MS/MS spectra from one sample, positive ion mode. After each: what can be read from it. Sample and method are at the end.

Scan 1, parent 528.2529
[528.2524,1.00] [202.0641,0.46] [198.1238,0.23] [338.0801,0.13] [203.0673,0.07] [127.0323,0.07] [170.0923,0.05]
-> No annotation. Observed at 399 s.

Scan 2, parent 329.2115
[329.2111,1.00][precursor] [139.0390,0.99][C7H7O3+] [179.0701,0.84][C10H11O3+] [205.0860,0.45][C12H13O3+] [177.0543,0.44][C10H9O3+] [95.0854,0.16][C7H11+] [137.1324,0.15] [161.0597,0.11][C10H9O2+] [180.0737,0.09] [109.1011,0.08][C8H13+] [81.0698,0.08][C6H9+] [153.0542,0.07][C8H9O3+] [187.0755,0.07][C12H11O2+] [121.1010,0.07][C9H13+] [163.0392,0.07][C9H7O3+] [177.1636,0.07] [140.0425,0.06] [206.0893,0.06] [178.0579,0.06] [191.1791,0.05][C14H23+] [159.0799,0.05][C11H11O+] [107.0854,0.05][C8H11+] [123.1168,0.05][C9H15+] [133.0648,0.04][C9H9O+] [191.0702,0.04] [233.1163,0.03] [123.0439,0.03] [105.0698,0.03] [219.1028,0.02] [135.1164,0.02] [247.1319,0.02] [119.0854,0.02] [163.1483,0.02] [147.0438,0.02] [165.0537,0.02] [93.0702,0.02]
-> Ion formula C21H29O3+; adduct and structure open. Observed at 415 s.

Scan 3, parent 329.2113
[139.0388,1.00][C7H7O3+] [329.2108,0.99][precursor] [179.0701,0.87][C10H11O3+] [205.0858,0.47][C12H13O3+] [177.0545,0.42][C10H9O3+] [137.1322,0.17] [95.0856,0.16][C7H11+] [161.0596,0.10][C10H9O2+] [180.0734,0.10] [81.0700,0.08][C6H9+] [109.1011,0.07][C8H13+] [163.0388,0.07][C9H7O3+] [140.0422,0.07] [121.1007,0.07][C9H13+] [153.0546,0.07][C8H9O3+] [206.0892,0.07] [177.1636,0.06] [187.0754,0.06][C12H11O2+] [191.1790,0.05][C14H23+] [191.0702,0.05][C11H11O3+] [159.0805,0.05][C11H11O+] [178.0580,0.05] [107.0855,0.04][C8H11+] [133.0648,0.04] [123.1169,0.04] [247.1319,0.03] [233.1171,0.03] [105.0697,0.03] [203.1795,0.02] [123.0441,0.02] [165.0544,0.02] [119.0856,0.02] [163.1482,0.02] [219.1020,0.02] [147.0442,0.02]
-> Ion formula C21H29O3+; adduct and structure open. Observed at 419 s.

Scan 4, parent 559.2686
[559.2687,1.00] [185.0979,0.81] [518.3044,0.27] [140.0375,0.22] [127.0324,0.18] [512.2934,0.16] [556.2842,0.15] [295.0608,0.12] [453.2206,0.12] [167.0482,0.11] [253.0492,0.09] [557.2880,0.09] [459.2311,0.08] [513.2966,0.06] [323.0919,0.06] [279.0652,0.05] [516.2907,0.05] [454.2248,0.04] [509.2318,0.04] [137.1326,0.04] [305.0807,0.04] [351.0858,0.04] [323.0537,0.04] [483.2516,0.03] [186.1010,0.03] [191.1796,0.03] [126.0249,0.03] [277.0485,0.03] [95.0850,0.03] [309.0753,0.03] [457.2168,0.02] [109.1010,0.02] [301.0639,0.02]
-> No annotation. Observed at 420 s.

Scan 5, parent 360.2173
[360.2173,1.00][precursor] [168.0291,0.20][C7H6NO4+] [342.2063,0.14][C21H28NO3+ (H2O lost)] [150.0181,0.09][C7H4NO3+] [169.0490,0.09][C8H9O4+] [149.0593,0.09][C9H9O2+] [172.0750,0.08][C11H10NO+] [209.0810,0.08][C11H13O4+] [119.0855,0.08][C9H11+] [140.0366,0.07] [95.0857,0.07][C7H11+] [218.0812,0.06][C12H12NO3+] [122.0234,0.06][C6H4NO2+] [205.0492,0.06][C11H9O4+] [137.1324,0.05] [189.1633,0.04][C14H21+] [121.1013,0.04][C9H13+] [296.1999,0.04][C20H26NO+ (CH2O2 + H2O lost)] [200.0704,0.04][C12H10NO2+] [206.0807,0.04][C11H12NO3+] [154.0492,0.03][C7H8NO3+] [235.0959,0.03][C13H15O4+] [109.1012,0.03][C8H13+] [190.0865,0.03][C11H12NO2+] [213.0313,0.03] [343.2089,0.03] [133.1014,0.02][C10H13+] [81.0697,0.02][C6H9+] [177.1636,0.02] [207.0651,0.02][C11H11O4+]
-> Ion formula C21H30NO4+; adduct and structure open. Observed at 432 s.

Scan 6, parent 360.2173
[360.2173,1.00][precursor] [168.0290,0.23][C7H6NO4+] [342.2065,0.14][C21H28NO3+ (H2O lost)] [140.0367,0.11] [150.0183,0.09][C7H4NO3+] [119.0854,0.08][C9H11+] [218.0814,0.07][C12H12NO3+] [172.0756,0.07][C11H10NO+] [169.0497,0.07][C8H9O4+] [149.0599,0.06][C9H9O2+] [206.0807,0.06][C11H12NO3+] [209.0809,0.06][C11H13O4+] [122.0237,0.06][C6H4NO2+] [137.1325,0.05] [95.0856,0.05][C7H11+] [189.1636,0.04][C14H21+] [343.2095,0.04] [296.2014,0.04][C20H26NO+ (CH2O2 + H2O lost)] [109.1010,0.04][C8H13+] [200.0704,0.03][C12H10NO2+] [205.0497,0.03][C11H9O4+] [154.0497,0.03][C7H8NO3+] [345.1695,0.03] [207.0656,0.03][C11H11O4+] [121.1013,0.03][C9H13+] [307.1178,0.03] [81.0698,0.02][C6H9+] [123.1167,0.02][C9H15+] [235.0978,0.02][C13H15O4+] [133.1017,0.02][C10H13+]
-> Ion formula C21H30NO4+; adduct and structure open. Observed at 434 s.

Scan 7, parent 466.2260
[466.2258,1.00][precursor] [276.0536,0.24][C10H14NO6S+] [316.0850,0.10][C13H18NO6S+] [137.1323,0.08] [314.0703,0.07][C13H16NO6S+] [464.3367,0.06] [123.1176,0.06][C9H15+] [95.0853,0.06][C7H11+] [180.0656,0.05][C9H10NO3+] [140.0372,0.04][C3H10NO3S+] [192.0660,0.04][C10H10NO3+] [342.1006,0.04][C15H20NO6S+] [109.1009,0.04][C8H13+] [277.0565,0.04] [363.1795,0.03][C20H27O6+] [206.0799,0.03][C11H12NO3+] [330.1022,0.03][C14H20NO6S+] [194.0802,0.03][C10H12NO3+] [177.1637,0.03] [207.0885,0.03] [121.1013,0.03][C9H13+] [262.0382,0.02][C9H12NO6S+]
-> Ion C24H36NO6S+, likely [M+H]+ of C24H35NO6S; structure open. Observed at 434 s.
Ranked candidates for C24H35NO6S [M+H]+: 0.10 CC(=CCC1=C(O)C(=O)C=C(N(C)CCS(=O)(=O)O)C1=O)CCC1(C)CCC=C(C)C1C (in silico); 0.90 something else

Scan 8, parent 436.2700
[436.2693,1.00][precursor] [418.2580,0.11][C24H36NO5+ (H2O lost)] [342.2426,0.10][C22H32NO2+ (C2H6O4 lost)] [386.2332,0.06][C23H32NO4+ (CH6O2 lost)] [204.1033,0.04] [218.1171,0.04][C13H16NO2+] [95.0856,0.04][C7H11+] [196.0607,0.04][C9H10NO4+] [419.2644,0.03] [368.2225,0.03][C23H30NO3+ (CH8O3 lost)]
-> Ion C24H38NO6+, likely [M+H]+ of C24H37NO6; structure open. Observed at 435 s.

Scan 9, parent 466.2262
[466.2260,1.00][precursor] [276.0539,0.21][C10H14NO6S+] [316.0850,0.11][C13H18NO6S+] [314.0692,0.08][C13H16NO6S+] [95.0856,0.06][C7H11+] [137.1321,0.05] [342.1006,0.05][C15H20NO6S+] [180.0654,0.04][C9H10NO3+] [123.1168,0.04][C9H15+] [330.1005,0.03][C14H20NO6S+] [192.0650,0.03][C10H10NO3+] [140.0376,0.03][C3H10NO3S+] [194.0807,0.03][C10H12NO3+] [464.3373,0.03] [277.0562,0.03] [206.0807,0.03][C11H12NO3+] [109.1011,0.03][C8H13+] [81.0695,0.03][C6H9+] [341.2117,0.02] [207.0882,0.02] [107.0849,0.02][C8H11+] [205.0738,0.02] [256.0278,0.02][C10H10NO5S+] [288.0515,0.02][C11H14NO6S+] [121.1016,0.02][C9H13+] [234.1127,0.02][C13H16NO3+] [286.0368,0.02][C11H12NO6S+] [93.0692,0.02][C7H9+] [177.0552,0.02][C10H9O3+] [178.0509,0.01] [315.0713,0.01] [463.2853,0.01]
-> Ion C24H36NO6S+, likely [M+H]+ of C24H35NO6S; structure open. Observed at 436 s.
Ranked candidates for C24H35NO6S [M+H]+: 0.10 CC(=CCC1=C(O)C(=O)C=C(N(C)CCS(=O)(=O)O)C1=O)CCC1(C)CCC=C(C)C1C (in silico); 0.90 something else

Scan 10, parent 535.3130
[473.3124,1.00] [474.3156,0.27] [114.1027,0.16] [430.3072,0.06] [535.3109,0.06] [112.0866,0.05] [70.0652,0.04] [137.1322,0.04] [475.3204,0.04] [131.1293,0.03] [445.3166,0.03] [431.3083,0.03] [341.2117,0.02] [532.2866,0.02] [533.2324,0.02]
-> No confident match or formula. Observed at 438 s.

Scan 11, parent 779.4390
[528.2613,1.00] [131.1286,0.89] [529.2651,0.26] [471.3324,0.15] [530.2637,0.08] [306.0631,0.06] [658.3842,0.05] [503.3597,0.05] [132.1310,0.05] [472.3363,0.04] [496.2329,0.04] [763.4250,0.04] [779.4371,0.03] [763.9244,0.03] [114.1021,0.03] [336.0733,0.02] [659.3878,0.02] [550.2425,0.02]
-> No confident match or formula. Observed at 442 s.

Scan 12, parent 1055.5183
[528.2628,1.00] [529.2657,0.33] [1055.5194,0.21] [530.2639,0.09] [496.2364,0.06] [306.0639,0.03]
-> No annotation. Observed at 444 s.

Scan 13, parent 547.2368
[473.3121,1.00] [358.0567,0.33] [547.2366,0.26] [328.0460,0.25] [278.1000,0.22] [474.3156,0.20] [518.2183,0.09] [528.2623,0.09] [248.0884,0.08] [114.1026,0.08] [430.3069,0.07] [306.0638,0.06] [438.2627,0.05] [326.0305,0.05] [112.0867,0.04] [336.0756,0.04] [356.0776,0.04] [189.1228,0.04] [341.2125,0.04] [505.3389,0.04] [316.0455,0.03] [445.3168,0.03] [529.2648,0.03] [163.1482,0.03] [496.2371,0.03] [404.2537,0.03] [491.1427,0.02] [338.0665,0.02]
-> Unassigned. Observed at 445 s.

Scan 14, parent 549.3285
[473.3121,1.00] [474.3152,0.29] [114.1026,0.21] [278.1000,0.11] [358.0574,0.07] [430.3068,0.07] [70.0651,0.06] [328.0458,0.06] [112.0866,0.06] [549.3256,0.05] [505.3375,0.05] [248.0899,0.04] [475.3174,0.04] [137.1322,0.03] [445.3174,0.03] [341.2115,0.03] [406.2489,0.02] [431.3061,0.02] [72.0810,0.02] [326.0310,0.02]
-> No confident match or formula. Observed at 451 s.

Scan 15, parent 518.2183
[518.2182,1.00][precursor] [162.0193,0.29] [379.1878,0.12] [410.2303,0.07] [380.1931,0.05] [515.2422,0.04] [341.2113,0.03] [496.2353,0.03] [160.0040,0.03][C3H7NNaO3S+] [201.0544,0.03] [516.2475,0.02] [381.1991,0.02] [293.0434,0.02][C12H14NaO5S+] [347.1631,0.02] [140.0371,0.02][C3H10NO3S+] [497.2408,0.02] [483.2215,0.02] [355.2486,0.01][C20H35O5+] [241.0471,0.01] [485.2641,0.01] [349.1775,0.01] [378.2407,0.01] [365.1728,0.01]
-> Ion C25H37NNaO7S+, likely [M+Na]+ of C25H37NO7S; structure open. Observed at 462 s.

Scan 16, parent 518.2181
[518.2184,1.00][precursor] [162.0193,0.29] [379.1887,0.10] [410.2320,0.06] [380.1924,0.05] [160.0034,0.03] [496.2363,0.03] [201.0538,0.02] [347.1637,0.02] [140.0378,0.02][C3H10NO3S+] [487.2801,0.02] [411.2325,0.02] [381.2033,0.02] [458.1978,0.02] [349.1771,0.02] [378.2411,0.02] [341.2112,0.01] [515.2485,0.01] [365.1715,0.01] [354.2414,0.01] [163.0229,0.01] [497.2424,0.01] [164.0157,0.01] [428.2461,0.01]
-> Ion C25H37NNaO7S+, likely [M+Na]+ of C25H37NO7S; structure open. Observed at 463 s.

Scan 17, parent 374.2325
[374.2329,1.00][precursor] [201.0549,0.10][C12H9O3+] [189.0548,0.08][C11H9O3+] [314.2121,0.08][C20H28NO2+ (C2H4O2 lost)] [325.1803,0.06][C21H25O3+ (CH7NO lost)] [137.1326,0.06] [124.0394,0.06][C6H6NO2+] [190.0866,0.06][C11H12NO2+] [95.0857,0.05][C7H11+] [163.0391,0.04][C9H7O3+] [163.1482,0.04][C12H19+] [173.0598,0.03][C11H9O2+] [297.1856,0.03][C20H25O2+ (C2H7NO2 lost)] [177.1643,0.03] [81.0699,0.03][C6H9+] [107.0857,0.03][C8H11+] [121.1011,0.02][C9H13+] [123.1167,0.02][C9H15+] [161.0598,0.02][C10H9O2+] [109.1014,0.02][C8H13+] [119.0856,0.02][C9H11+] [105.0700,0.02][C8H9+] [149.0236,0.02][C8H5O3+] [315.2155,0.02] [93.0699,0.02][C7H9+] [215.0705,0.02][C13H11O3+] [243.1023,0.01][C15H15O3+] [357.2080,0.01][C22H29O4+ (NH3 lost)] [227.1071,0.01][C15H15O2+] [307.1700,0.01][C21H23O2+ (CH9NO2 lost)] [145.0647,0.01][C10H9O+] [202.0585,0.01] [138.0551,0.01][C7H8NO2+] [229.0865,0.01][C14H13O3+] [221.0811,0.01][C12H13O4+] [178.0868,0.01][C10H12NO2+]
-> Ion formula C22H32NO4+; adduct and structure open. Observed at 471 s.

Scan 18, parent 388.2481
[388.2477,1.00][precursor] [328.2271,0.12][C21H30NO2+ (C2H4O2 lost)] [138.0544,0.07][C7H8NO2+] [204.1015,0.05][C12H14NO2+] [189.0547,0.05][C11H9O3+] [201.0544,0.04][C12H9O3+] [137.1325,0.04] [95.0854,0.03][C7H11+] [177.1633,0.03] [297.1849,0.03][C20H25O2+ (C3H9NO2 lost)] [121.1009,0.03][C9H13+] [163.1475,0.03][C12H19+] [163.0389,0.03][C9H7O3+] [329.2301,0.02] [180.0651,0.02][C9H10NO3+] [192.1001,0.02][C11H14NO2+] [325.1793,0.02][C21H25O3+ (C2H9NO lost)] [109.1016,0.02][C8H13+] [107.0848,0.02][C8H11+] [152.0704,0.02][C8H10NO2+] [173.0593,0.01][C11H9O2+] [370.2361,0.01][C23H32NO3+ (H2O lost)] [337.1801,0.01] [123.1159,0.01][C9H15+] [119.0853,0.01][C9H11+] [161.0598,0.01][C10H9O2+]
-> Ion formula C23H34NO4+; adduct and structure open. Observed at 478 s.

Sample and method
Sample origin: Ircinia (sponge)
Preparation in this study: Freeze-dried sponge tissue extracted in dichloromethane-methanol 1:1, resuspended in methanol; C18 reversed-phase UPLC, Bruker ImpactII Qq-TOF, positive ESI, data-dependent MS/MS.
Material: frozen sponge tissue
Extract: dichloromethane-methanol (1:1)
Method: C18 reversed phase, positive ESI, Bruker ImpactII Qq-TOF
Setting: Solomon Islands
Study: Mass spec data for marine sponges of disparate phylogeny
Tags: Marine sponge, Natural products
